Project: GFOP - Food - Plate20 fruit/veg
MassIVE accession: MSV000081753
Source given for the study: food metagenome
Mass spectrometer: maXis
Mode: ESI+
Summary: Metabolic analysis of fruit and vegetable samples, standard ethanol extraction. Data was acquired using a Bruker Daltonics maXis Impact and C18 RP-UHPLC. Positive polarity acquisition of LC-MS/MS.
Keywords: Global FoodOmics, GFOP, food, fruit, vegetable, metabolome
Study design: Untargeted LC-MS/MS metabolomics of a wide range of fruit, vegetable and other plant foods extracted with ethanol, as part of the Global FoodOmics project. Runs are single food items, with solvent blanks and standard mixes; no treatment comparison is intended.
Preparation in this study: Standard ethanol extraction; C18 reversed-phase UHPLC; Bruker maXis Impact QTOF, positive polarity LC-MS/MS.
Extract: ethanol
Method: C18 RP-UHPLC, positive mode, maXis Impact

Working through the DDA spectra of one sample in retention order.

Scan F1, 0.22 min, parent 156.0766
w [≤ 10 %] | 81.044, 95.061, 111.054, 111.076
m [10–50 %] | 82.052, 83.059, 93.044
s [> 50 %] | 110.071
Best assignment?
histidine, C6H9N3O2, [M+H]+, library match (level 2). SMILES NC(Cc1c[nH]cn1)C(=O)O.
Annotated peaks: 81.044 C4H5N2+ loss of C2H5NO2; 83.059 C4H7N2+ loss of C2H3NO2; 93.044 C5H5N2+ loss of CH5NO2; 95.061 C5H7N2+ loss of CH3NO2; 110.071 C5H8N3+ histidine immonium

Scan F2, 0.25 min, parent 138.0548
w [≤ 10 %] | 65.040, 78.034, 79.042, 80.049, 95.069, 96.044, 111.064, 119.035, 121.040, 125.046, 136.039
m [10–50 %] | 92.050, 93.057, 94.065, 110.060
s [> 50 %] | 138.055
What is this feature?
The ion is C7H8NO2+.
Annotated peaks: 78.034 C5H4N+ loss of C2H4O2; 79.042 C5H5N+•; 92.050 C6H6N+ loss of CH2O2; 93.057 C6H7N+•; 94.065 C6H8N+ loss of CO2; 96.044 C5H6NO+ loss of C2H2O; 110.060 C6H8NO+ loss of CO; 138.055 precursor

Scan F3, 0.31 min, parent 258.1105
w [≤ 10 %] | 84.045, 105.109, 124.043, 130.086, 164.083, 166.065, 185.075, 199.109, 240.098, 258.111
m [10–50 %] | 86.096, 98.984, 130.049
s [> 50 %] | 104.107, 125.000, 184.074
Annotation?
Formula C8H20NO6P, ion [M+H]+. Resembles Glycero-3-phosphocholine (C[N+](C)(C)CCOP(=O)([O-])OCC(O)CO) but not peak for peak; possibly an isomer. Alternative with the same formula: LPE O-3:0 (CCCOCC(O)COP(=O)(O)OCCN).
Annotated peaks: 86.096 C5H12N+ loss of C3H9O6P; 98.984 H4O4P+ loss of C8H17NO2; 104.107 C5H14NO+ loss of C3H7O5P; 125.000 C2H6O4P+ loss of C6H15NO2; 184.074 C5H15NO4P+ loss of C3H6O2; 258.111 precursor

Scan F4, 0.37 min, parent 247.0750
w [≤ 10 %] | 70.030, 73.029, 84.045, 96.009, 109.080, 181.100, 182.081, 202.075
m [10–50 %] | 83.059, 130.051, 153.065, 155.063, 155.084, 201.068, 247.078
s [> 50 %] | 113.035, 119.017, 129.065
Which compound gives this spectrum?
The ion is C9H15N2O4S+. This ion alone may not settle the call.
Annotated peaks: 73.029 C3H5O2+ loss of C6H10N2O2S; 96.009 C4H2NO2+ loss of C5H13NO2S; 113.035 C4H5N2O2+ loss of C5H10O2S; 129.065 C5H9N2O2+ loss of C4H6O2S; 155.063 C7H11N2S+ loss of C2H4O4; 182.081 C9H12NO3+ loss of H3NOS

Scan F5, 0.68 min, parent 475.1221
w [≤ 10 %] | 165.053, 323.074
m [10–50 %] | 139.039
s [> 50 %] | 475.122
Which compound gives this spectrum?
C21H24NaO11+; most likely C21H24O11 as [M+Na]+. No structure assigned. This ion alone may not settle the call.
Annotated peaks: 139.039 C7H7O3+; 165.053 C7H10NaO3+; 323.074 C13H16NaO8+ loss of C8H8O3; 475.122 precursor

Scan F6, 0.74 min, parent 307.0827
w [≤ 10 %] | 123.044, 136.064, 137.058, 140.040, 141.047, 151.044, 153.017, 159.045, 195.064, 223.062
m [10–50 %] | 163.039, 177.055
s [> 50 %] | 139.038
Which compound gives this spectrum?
[M+H]+, C15H14O7, Oc1cc(O)c2c(c1)OC(c1cc(O)c(O)c(O)c1)C(O)C2, Epigallocatechin [level 2] No standard was run, so an isomer is possible.
Annotated peaks: 123.044 C7H7O2+ loss of C8H8O5; 139.038 C7H7O3+ loss of C8H8O4; 159.045 C10H7O2+ loss of C5H8O5; 163.039 C9H7O3+ loss of C6H8O4; 177.055 C10H9O3+ loss of C5H6O4

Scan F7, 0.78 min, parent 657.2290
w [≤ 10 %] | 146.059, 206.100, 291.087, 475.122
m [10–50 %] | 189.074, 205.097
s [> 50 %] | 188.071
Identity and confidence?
Unassigned.

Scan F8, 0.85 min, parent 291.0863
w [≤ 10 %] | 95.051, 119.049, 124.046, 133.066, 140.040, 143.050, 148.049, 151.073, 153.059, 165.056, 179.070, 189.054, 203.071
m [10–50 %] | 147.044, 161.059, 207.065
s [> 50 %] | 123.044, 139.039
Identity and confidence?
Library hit: epicatechin; C15H14O6; [M+H]+; Oc1cc(O)c2c(c1)OC(c1ccc(O)c(O)c1)C(O)C2. The spectrum does not separate it from 3`,4,4`,5,7-Pentahydroxyflavan (Oc1cc(O)c2c(c1)OC(c1ccc(O)c(O)c1)CC2O).
Annotated peaks: 119.049 C8H7O+ loss of C7H8O5; 123.044 C7H7O2+ loss of C8H8O4; 139.039 C7H7O3+ loss of C8H8O3; 147.044 C9H7O2+ loss of C6H8O4; 161.059 C10H9O2+ loss of C5H6O4; 179.070 C10H11O3+ loss of C5H4O3; 189.054 C11H9O3+ loss of C4H6O3; 207.065 C11H11O4+ loss of C4H4O2

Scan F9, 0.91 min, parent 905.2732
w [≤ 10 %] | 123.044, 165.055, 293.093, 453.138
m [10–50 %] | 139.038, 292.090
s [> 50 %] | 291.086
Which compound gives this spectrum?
The ion is C42H49O22+.
Chance of each structure for C21H24O11 [2M+H]+: Catechin 7-O-glucopyranoside, OCC1OC(Oc2cc(O)c3c(c2)OC(c2ccc(O)c(O)c2)C(O)C3)C(O)C(O)C1O, p=30%; Catechin-5-O-glucoside, OCC1OC(Oc2cc(O)cc3c2CC(O)C(c2ccc(O)c(O)c2)O3)C(O)C(O)C1O, p=18%; not listed, p=52%
Annotated peaks: 123.044 C7H7O2+; 139.038 C7H7O3+; 165.055 C9H9O3+; 291.086 C15H15O6+

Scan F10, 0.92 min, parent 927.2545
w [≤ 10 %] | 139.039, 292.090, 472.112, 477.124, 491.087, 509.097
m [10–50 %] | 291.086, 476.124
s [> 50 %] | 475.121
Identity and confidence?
The ion is C42H48NaO22+.
Annotated peaks: 291.086 C15H15O6+; 475.121 C21H24NaO11+

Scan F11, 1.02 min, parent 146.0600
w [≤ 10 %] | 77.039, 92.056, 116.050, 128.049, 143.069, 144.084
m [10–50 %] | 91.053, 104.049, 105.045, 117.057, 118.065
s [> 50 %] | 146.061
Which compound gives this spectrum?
The ion is C9H8NO+. Possibly formed in the source.
Annotated peaks: 77.039 C6H5+ loss of C3H3NO; 91.053 C7H7+ loss of C2HNO; 104.049 C7H6N+ loss of C2H2O; 116.050 C8H6N+ loss of CH2O; 117.057 C8H7N+•; 118.065 C8H8N+ loss of CO; 128.049 C9H6N+ loss of H2O; 146.061 precursor

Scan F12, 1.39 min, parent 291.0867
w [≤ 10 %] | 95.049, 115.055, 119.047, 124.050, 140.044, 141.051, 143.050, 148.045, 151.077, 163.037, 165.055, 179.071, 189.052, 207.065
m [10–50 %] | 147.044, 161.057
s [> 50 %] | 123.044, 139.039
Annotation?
Putatively epicatechin (C15H14O6, [M+H]+): Oc1cc(O)c2c(c1)OC(c1ccc(O)c(O)c1)C(O)C2 Could also be 3`,4,4`,5,7-Pentahydroxyflavan (Oc1cc(O)c2c(c1)OC(c1ccc(O)c(O)c1)CC2O).
Annotated peaks: 115.055 C9H7+ loss of C6H8O6; 123.044 C7H7O2+ loss of C8H8O4; 139.039 C7H7O3+ loss of C8H8O3; 147.044 C9H7O2+ loss of C6H8O4; 165.055 C9H9O3+ loss of C6H6O3; 179.071 C10H11O3+ loss of C5H4O3; 207.065 C11H11O4+ loss of C4H4O2
